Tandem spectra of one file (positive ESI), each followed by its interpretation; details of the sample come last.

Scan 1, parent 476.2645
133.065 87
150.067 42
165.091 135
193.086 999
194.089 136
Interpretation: Fragments: 193.086 C11H13O3+, 165.091 C10H13O2+, 133.065 C9H9O+. C26H38NO7+; most likely C26H34O7 as [M+NH4]+. No structure assigned. (p = 0.99). Eluted at 416 s.
Structure candidates for C26H34O7 [M+NH4]+, most likely first: C=CCc1cc(OC)c(OC(C)C(OC(=O)CCC)c2ccc(OC)c(OC)c2)c(OC)c1 (in silico) (0.22) | other (0.78)

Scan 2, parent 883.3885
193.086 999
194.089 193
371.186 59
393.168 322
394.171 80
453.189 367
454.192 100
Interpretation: Assigned ions: 371.186 C22H27O5+, 193.086 C11H13O3+. Ion formula C48H60NaO14+; adduct and structure open. (p = 0.99). Eluted at 416 s.
Structure candidates for C24H30O7 [2M+Na]+, most likely first: C=CCc1cc(OC)c(OC(C)C(OC(C)=O)c2ccc(OC)c(OC)c2)c(OC)c1 (0.30) | C=CCc1ccc(OC)c(OC(C)C(OC(C)=O)c2ccc(OC)c(OC)c2)c1OC (0.16) | Piperkadsin b, C=CCC1(C(C)C(OC(C)=O)c2ccc(OC)c(OC)c2)C=C(OC)C(OC)=CC1=O (0.06) | other (0.48)

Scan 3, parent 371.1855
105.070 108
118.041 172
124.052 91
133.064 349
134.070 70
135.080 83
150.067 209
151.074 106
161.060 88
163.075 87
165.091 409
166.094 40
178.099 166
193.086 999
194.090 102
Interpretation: Fragment formulas: 193.086 C11H13O3+, 165.091 C10H13O2+, 133.064 C9H9O+, 105.070 C8H9+. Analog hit: 2-(4-Allyl-2,6-dimethoxyphenoxy)-1-(3,4,5-trimethoxyphenyl)-1-propanol | C=CCc1cc(OC)c(OC(C)C(O)c2cc(OC)c(OC)c(OC)c2)c(OC)c1 | [M+H-H2O]+ | delta -30.0106 | -CH2O. That gives C22H27O5+. Eluted at 417 s.

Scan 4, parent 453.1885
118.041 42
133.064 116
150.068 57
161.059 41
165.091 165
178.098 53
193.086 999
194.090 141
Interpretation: Fragment formulas: 193.086 C11H13O3+, 165.091 C10H13O2+, 161.059 C10H9O2+, 133.064 C9H9O+. 2-(4-Allyl-2,6-dimethoxyphenoxy)-1-(3,4-dimethoxyphenyl)propyl acetate, C24H30O7, [M+Na]+, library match (level 2). SMILES C=CCc1cc(OC)c(OC(C)C(OC(C)=O)c2ccc(OC)c(OC)c2)c(OC)c1 A positional isomer or stereoisomer could give the same spectrum. Possibly an in-source product of scan 2. Eluted at 418 s.

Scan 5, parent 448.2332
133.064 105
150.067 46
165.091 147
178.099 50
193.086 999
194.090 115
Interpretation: Main product ions: 193.086 C11H13O3+, 165.091 C10H13O2+, 133.064 C9H9O+. [M+NH4]+ of 2-(4-Allyl-2,6-dimethoxyphenoxy)-1-(3,4-dimethoxyphenyl)propyl acetate (C24H30O7); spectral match. C=CCc1cc(OC)c(OC(C)C(OC(C)=O)c2ccc(OC)c(OC)c2)c(OC)c1 Isomers are not excluded. Eluted at 418 s.

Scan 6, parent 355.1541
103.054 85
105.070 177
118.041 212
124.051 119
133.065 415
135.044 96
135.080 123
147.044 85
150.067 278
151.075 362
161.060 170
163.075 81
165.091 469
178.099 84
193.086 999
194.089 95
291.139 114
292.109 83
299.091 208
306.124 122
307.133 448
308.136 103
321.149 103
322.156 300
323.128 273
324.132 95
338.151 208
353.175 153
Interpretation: Assigned ions: 193.086 C11H13O3+, 165.091 C10H13O2+. Ion formula C21H23O5+; adduct and structure open. (p = 0.93). Eluted at 419 s.

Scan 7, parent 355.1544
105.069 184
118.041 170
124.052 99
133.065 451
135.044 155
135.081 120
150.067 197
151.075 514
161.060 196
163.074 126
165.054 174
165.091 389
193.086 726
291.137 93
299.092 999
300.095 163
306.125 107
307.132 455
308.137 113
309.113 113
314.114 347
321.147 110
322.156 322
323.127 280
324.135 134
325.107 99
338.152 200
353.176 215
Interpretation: Assigned ions: 299.092 C17H15O5+, 193.086 C11H13O3+. Ion formula C21H23O5+; adduct and structure open. (p = 0.93). Eluted at 420 s.

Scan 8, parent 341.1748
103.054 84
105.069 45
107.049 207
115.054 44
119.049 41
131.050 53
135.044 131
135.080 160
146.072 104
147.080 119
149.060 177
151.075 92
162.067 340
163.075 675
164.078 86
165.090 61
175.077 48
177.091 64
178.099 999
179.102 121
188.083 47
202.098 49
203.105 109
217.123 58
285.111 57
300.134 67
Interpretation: Fragment formulas: 163.075 C10H11O2+, 107.049 C7H7O+. Ion formula C21H25O4+; adduct and structure open. (p = 1.00). Eluted at 422 s.
Structure candidates, most likely first: Virolin, CC=Cc1ccc(OC(C)C(O)c2ccc(OC)c(OC)c2)c(OC)c1 as [M+H-H2O]+ (0.30) | C=CCc1cc(OC)c2c(c1)C(C)C(c1ccc(OC)c(OC)c1)O2 as [M+H]+ (0.05) | C=CCc1cc(OC)cc2c1OC(c1ccc(OC)c(OC)c1)C2C as [M+H]+ (0.04) | other (0.61)

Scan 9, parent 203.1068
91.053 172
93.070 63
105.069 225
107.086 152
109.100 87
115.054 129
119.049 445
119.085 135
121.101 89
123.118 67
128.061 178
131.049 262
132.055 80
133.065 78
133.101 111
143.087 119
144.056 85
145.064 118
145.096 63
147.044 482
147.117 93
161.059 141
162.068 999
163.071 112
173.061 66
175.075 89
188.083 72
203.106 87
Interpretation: Assigned ions: 147.044 C9H7O2+, 131.049 C9H7O+, 119.049 C8H7O+, 91.053 C7H7+. Ion formula C13H15O2+; adduct and structure open. (p = 1.00). Eluted at 423 s.

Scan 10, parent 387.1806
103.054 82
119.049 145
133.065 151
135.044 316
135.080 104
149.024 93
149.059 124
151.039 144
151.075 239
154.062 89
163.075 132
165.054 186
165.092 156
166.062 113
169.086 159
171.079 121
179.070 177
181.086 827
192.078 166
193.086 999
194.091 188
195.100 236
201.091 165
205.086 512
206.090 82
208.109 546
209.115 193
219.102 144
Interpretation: Fragments: 193.086 C11H13O3+, 181.086 C10H13O3+. Ion formula C22H27O6+; adduct and structure open. (p = 1.00). Eluted at 423 s.

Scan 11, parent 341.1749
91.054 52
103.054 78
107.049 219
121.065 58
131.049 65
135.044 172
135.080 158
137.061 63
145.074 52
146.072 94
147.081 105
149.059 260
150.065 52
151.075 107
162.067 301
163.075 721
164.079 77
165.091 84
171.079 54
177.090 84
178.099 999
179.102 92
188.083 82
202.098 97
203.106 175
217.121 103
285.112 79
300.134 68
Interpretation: Peaks explained: 163.075 C10H11O2+, 149.059 C9H9O2+, 107.049 C7H7O+. Ion formula C21H25O4+; adduct and structure open. (p = 1.00). Eluted at 424 s.
Structure candidates, most likely first: Virolin, CC=Cc1ccc(OC(C)C(O)c2ccc(OC)c(OC)c2)c(OC)c1 as [M+H-H2O]+ (0.30) | C=CCc1cc(OC)c2c(c1)C(C)C(c1ccc(OC)c(OC)c1)O2 as [M+H]+ (0.05) | C=CCc1cc(OC)cc2c1OC(c1ccc(OC)c(OC)c1)C2C as [M+H]+ (0.04) | other (0.61)

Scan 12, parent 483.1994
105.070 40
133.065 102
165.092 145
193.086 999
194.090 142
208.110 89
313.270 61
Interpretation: Fragment formulas: 193.086 C11H13O3+, 165.092 C10H13O2+, 133.065 C9H9O+. Ion formula C25H32NaO8+; adduct and structure open. (p = 0.97). Eluted at 424 s.

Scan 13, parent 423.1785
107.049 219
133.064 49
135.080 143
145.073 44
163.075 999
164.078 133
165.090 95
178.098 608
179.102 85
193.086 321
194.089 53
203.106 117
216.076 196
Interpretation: Ion formula C23H28NaO6+; adduct and structure open. This ion alone may not settle the call. (p = 0.93). Eluted at 424 s.

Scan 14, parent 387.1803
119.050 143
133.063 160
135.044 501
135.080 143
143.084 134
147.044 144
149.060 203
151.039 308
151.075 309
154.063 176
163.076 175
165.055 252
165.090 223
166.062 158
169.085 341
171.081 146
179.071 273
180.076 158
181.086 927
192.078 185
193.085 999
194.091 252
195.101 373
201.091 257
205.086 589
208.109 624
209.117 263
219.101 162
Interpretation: Ion formula C22H27O6+; adduct and structure open. (p = 1.00). Eluted at 425 s.

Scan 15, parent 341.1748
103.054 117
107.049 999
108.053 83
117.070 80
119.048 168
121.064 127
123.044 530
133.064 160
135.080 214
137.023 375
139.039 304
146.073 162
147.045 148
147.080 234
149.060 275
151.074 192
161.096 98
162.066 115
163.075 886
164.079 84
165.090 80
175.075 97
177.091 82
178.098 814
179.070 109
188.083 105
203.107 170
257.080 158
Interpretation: Fragment formulas: 163.075 C10H11O2+, 137.023 C7H5O3+, 123.044 C7H7O2+, 107.049 C7H7O+. Ion formula C21H25O4+; adduct and structure open. (p = 1.00). Eluted at 427 s.
Structure candidates, most likely first: Virolin, CC=Cc1ccc(OC(C)C(O)c2ccc(OC)c(OC)c2)c(OC)c1 as [M+H-H2O]+ (0.30) | C=CCc1cc(OC)c2c(c1)C(C)C(c1ccc(OC)c(OC)c1)O2 as [M+H]+ (0.05) | C=CCc1cc(OC)cc2c1OC(c1ccc(OC)c(OC)c1)C2C as [M+H]+ (0.04) | other (0.61)

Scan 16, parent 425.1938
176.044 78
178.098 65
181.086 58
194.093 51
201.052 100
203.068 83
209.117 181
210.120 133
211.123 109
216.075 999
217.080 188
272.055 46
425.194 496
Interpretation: Fragment formulas: 209.117 C12H17O3+, 203.068 C10H12NaO3+, 201.052 C10H10NaO3+, 181.086 C10H13O3+. C23H30NaO6+; most likely C23H30O6 as [M+Na]+. No structure assigned. (p = 0.95). Eluted at 429 s.
Structure candidates for C23H30O6 [M+Na]+, most likely first: C=CCc1cc(OC)c(OC(C)Cc2cc(OC)c(OC)c(OC)c2)c(OC)c1 (0.48) | C=CCc1cc(OC)c(OC(C)C(OCC)c2ccc(O)c(OC)c2)c(OC)c1 (0.09) | other (0.43)

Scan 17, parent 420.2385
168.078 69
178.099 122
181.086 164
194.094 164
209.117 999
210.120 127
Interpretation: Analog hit: 3-[3-methoxy-4-[1-(3,4,5-trimethoxyphenyl)propan-2-yloxy]phenyl]prop-2-en-1-ol | COc1cc(C=CCO)ccc1OC(C)Cc1cc(OC)c(OC)c(OC)c1 | [M+NH4]+ | delta +14.0157 | +CH2. Likely C23H30O6, observed as [M+NH4]+. Reads as one more CH2 (methylated form or homolog). Eluted at 429 s.

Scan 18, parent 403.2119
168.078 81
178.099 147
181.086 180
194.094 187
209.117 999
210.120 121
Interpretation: Fragment formulas: 209.117 C12H17O3+, 181.086 C10H13O3+. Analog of 3-[3-methoxy-4-[1-(3,4,5-trimethoxyphenyl)propan-2-yloxy]phenyl]prop-2-en-1-ol (COc1cc(C=CCO)ccc1OC(C)Cc1cc(OC)c(OC)c(OC)c1); mass difference +14.0157, +CH2. Formula C23H30O6, [M+H]+. Most simply one more CH2 (methylated form or homolog), position undetermined. The scaffold is a hypothesis. Eluted at 429 s.

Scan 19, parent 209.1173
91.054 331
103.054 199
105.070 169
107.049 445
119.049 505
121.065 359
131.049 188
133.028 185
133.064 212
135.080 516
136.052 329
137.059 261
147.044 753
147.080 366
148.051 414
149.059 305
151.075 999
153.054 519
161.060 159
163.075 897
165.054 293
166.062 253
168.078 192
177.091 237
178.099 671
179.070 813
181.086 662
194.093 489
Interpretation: Fragments: 181.086 C10H13O3+, 179.070 C10H11O3+, 163.075 C10H11O2+, 153.054 C8H9O3+, 151.075 C9H11O2+, 147.044 C9H7O2+. Ion formula C12H17O3+; adduct and structure open. (p = 1.00). Eluted at 430 s.

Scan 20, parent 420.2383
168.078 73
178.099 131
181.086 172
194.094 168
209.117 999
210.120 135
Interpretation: Peaks explained: 209.117 C12H17O3+, 181.086 C10H13O3+. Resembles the [M+NH4]+ spectrum of 3-[3-methoxy-4-[1-(3,4,5-trimethoxyphenyl)propan-2-yloxy]phenyl]prop-2-en-1-ol (COc1cc(C=CCO)ccc1OC(C)Cc1cc(OC)c(OC)c(OC)c1, m/z 406.2224); the precursor differs by +CH2. Formula C23H30O6, [M+NH4]+. Suggests one more CH2 (methylated form or homolog). The formula is firmer than the structure. Eluted at 430 s.

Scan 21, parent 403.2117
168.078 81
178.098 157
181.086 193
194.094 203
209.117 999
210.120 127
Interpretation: Main product ions: 209.117 C12H17O3+, 181.086 C10H13O3+. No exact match. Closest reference: 3-[3-methoxy-4-[1-(3,4,5-trimethoxyphenyl)propan-2-yloxy]phenyl]prop-2-en-1-ol, COc1cc(C=CCO)ccc1OC(C)Cc1cc(OC)c(OC)c(OC)c1 ([M+H]+ 389.1959), shifted by +14.0157 (+CH2). Formula C23H30O6, [M+H]+. Likely change: one more CH2 (methylated form or homolog). The formula is firmer than the structure. Eluted at 432 s.

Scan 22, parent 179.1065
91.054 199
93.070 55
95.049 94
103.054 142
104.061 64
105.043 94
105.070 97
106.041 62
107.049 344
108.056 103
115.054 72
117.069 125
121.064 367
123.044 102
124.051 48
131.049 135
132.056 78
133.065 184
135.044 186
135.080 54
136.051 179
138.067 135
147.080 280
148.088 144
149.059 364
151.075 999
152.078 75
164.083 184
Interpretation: Fragments: 151.075 C9H11O2+, 149.059 C9H9O2+, 121.064 C8H9O+. C11H15O2+; most likely C11H14O2 as [M+H]+. No structure assigned. (p = 0.73). Eluted at 433 s.
Structure candidates for C11H14O2 [M+H]+, most likely first: Methyl isoeugenol, CC=Cc1ccc(OC)c(OC)c1 (0.37) | other (0.63)

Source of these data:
Source given for the study: food metagenome
Acquired on: maXis
This injection: extract: ethanol-water (19:1); material: Nutmeg_dried; food category: food_source_plant; setting: solid material, frozen; method: C18 reverse phase UHPLC, ESI positive, Bruker maXis impact HD
Dataset: GFOP - Food - Beverage - Data set 1
